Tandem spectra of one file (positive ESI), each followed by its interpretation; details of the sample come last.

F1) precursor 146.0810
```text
100.0756|100 C5H10NO+ (loss of CH2O2)
146.0811|82 C6H12NO3+ precursor
104.0705|73 C4H10NO2+ (loss of C2H2O)
84.0444|36
130.0497|25
86.0964|23
82.0651|21 C5H8N+ (loss of CH2O2 + H2O)
128.0704|19 C6H10NO2+ (loss of H2O)
84.0807|13
86.0601|11 C4H8NO+ (loss of C2H4O2)
87.0440|7 C4H7O2+ (loss of C2H5NO)
110.0599|6
58.0654|4 C3H8N+ (loss of C3H4O3)
130.0863|4
```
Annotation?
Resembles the [M+H]+ spectrum of 4-hydroxyproline (O=C(O)C1CC(O)CN1, m/z 132.0655); the precursor differs by +CH2. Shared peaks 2, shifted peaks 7. Ion C6H12NO3+, neutral C6H11NO3. The scaffold is a hypothesis. Retention time: 0.3 min.

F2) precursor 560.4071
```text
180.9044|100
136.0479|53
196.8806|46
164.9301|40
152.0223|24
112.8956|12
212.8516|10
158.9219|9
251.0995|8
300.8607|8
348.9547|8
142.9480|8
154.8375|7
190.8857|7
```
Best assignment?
No confident match or formula. Retention time: 0.3 min.

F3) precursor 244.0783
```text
244.0789|100 C8H15NNaO6+ precursor
132.0654|51 C5H10NO3+
114.0661|31
203.0524|27 C6H12NaO6+ (loss of C2H3N)
131.1179|26
226.0684|21 C8H13NNaO5+ (loss of H2O)
132.0765|21
86.0964|18 C5H12N+
114.0913|15 C6H12NO+
86.0601|14 C4H8NO+
70.0654|14 C4H8N+
84.0808|12 C5H10N+
198.1233|11
84.0444|11 C4H6NO+
```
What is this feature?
Likely formula C8H15NO6 ([M+Na]+, ion C8H15NNaO6+). Retention time: 0.3 min.
Candidates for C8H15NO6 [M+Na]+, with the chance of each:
  N-acetylglucosamine, CC(=O)NC1C(O)OC(CO)C(O)C1O, p=6%
  N-Acetyl-D-Mannosamine, CC(=O)NC(C=O)C(O)C(O)C(O)CO, p=5%
  other, p=89%

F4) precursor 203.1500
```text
100.0755|100 C5H10NO+
203.1522|85 C8H19N4O2+ precursor
116.0705|78 C5H10NO2+ (loss of C3H9N3)
70.0653|68 C4H8N+
88.0869|46 C3H10N3+
158.1286|33 C7H16N3O+ (loss of CH3NO)
172.1079|27 C7H14N3O2+ (loss of CH5N)
71.0605|22 C3H7N2+
84.0808|20 C5H10N+
115.0865|19 C5H11N2O+ (loss of C3H8N2O)
85.0284|16 C4H5O2+
133.0970|15 C5H13N2O2+ (loss of C3H6N2)
143.1178|14 C7H15N2O+ (loss of CH4N2O)
142.9480|12
```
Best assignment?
Formula only (level 4): C8H18N4O2, [M+H]+. Retention time: 0.3 min.

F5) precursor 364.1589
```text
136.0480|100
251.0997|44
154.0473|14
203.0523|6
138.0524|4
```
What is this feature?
Unknown. Retention time: 0.3 min.

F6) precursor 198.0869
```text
110.0712|100 C5H8N3+ histidine immonium
152.0817|42 C7H10N3O+ (loss of CH2O2)
156.0768|41 C6H10N3O2+ (loss of C2H2O)
171.0875|27
181.0718|20
86.0964|17 C5H12N+
198.0876|15 C8H12N3O3+ precursor
114.0661|15 C4H8N3O+ (loss of C4H4O2)
156.0641|9
95.0603|9 C5H7N2+
180.0772|7 C8H10N3O2+ (loss of H2O)
157.0711|6
180.1009|5
```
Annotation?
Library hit: N-Acetylhistidine; C8H11N3O3; [M+H]+; CC(=O)NC(Cc1c[nH]cn1)C(=O)O. Class: Organic acids and derivatives / Carboxylic acids and derivatives. Retention time: 0.3 min.

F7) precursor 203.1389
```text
100.0756|100 C5H10NO+
116.0705|29 C5H10NO2+ (loss of C4H9NO)
70.0653|28 C4H8N+
88.0869|19
85.0284|15 C4H5O2+
84.0808|13 C5H10N+
158.1262|12
126.0913|11 C7H12NO+ (loss of C2H7NO2)
71.0606|10 C3H7N2+
143.1178|10 C7H15N2O+ (loss of C2H4O2)
172.1048|10
98.0963|8 C6H12N+
115.0864|7 C5H11N2O+ (loss of C4H8O2)
133.0970|6 C5H13N2O2+ (loss of C4H6O)
```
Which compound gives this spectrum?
The ion is C9H19N2O3+. Retention time: 0.3 min.

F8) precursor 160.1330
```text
160.1331|100 C8H18NO2+ precursor
60.0811|26 C3H10N+
101.0596|24 C5H9O2+ (loss of C3H9N)
142.0862|8
100.0756|6 C5H10NO+ (loss of C3H8O)
58.0655|5 C3H8N+
55.0547|5 C4H7+
83.0492|4 C5H7O+ (loss of C3H11NO)
88.0756|3 C4H10NO+ (loss of C4H8O)
96.0807|3 C6H10N+ (loss of C2H8O2)
59.0733|3
116.0469|2
125.0597|2
70.0654|2 C4H8N+ (loss of C4H10O2)
```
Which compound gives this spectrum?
The ion is C8H18NO2+. Retention time: 0.3 min.

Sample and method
Species: Homo sapiens
MS platform: Q Exactive
Method: C18 RP-UHPLC, positive mode, Q Exactive
Clinical group: no diabetes, overweight
Material: urine
Data set: IIN - Seed Urine Data
Accession: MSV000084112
